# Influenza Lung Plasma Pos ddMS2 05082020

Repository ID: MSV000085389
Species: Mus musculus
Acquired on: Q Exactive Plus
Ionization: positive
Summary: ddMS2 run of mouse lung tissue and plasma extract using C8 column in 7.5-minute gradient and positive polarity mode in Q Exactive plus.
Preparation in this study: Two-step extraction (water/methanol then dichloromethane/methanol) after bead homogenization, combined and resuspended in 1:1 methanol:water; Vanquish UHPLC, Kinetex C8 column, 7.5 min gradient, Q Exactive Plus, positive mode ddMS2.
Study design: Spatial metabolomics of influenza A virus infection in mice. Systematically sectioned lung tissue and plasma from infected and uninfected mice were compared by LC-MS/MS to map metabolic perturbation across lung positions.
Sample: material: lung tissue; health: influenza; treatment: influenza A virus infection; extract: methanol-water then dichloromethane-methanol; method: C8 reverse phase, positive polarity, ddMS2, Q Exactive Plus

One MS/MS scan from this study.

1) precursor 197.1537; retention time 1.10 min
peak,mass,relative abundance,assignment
1,67.0549,613,C5H7+ (C7H14O2 lost)
2,69.0705,371,C5H9+ (C7H12O2 lost)
3,81.0705,956,C6H9+ (C6H12O2 lost)
4,85.0288,605,C4H5O2+ (C8H16 lost)
5,95.0861,999,C7H11+ (C5H10O2 lost)
6,109.1013,511,C8H13+ (C4H8O2 lost)
7,116.9663,376,
8,156.9972,387,
9,172.9530,602,
10,178.9223,406,

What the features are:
1 (197.1537): Composition C12H21O2+; not identified further.
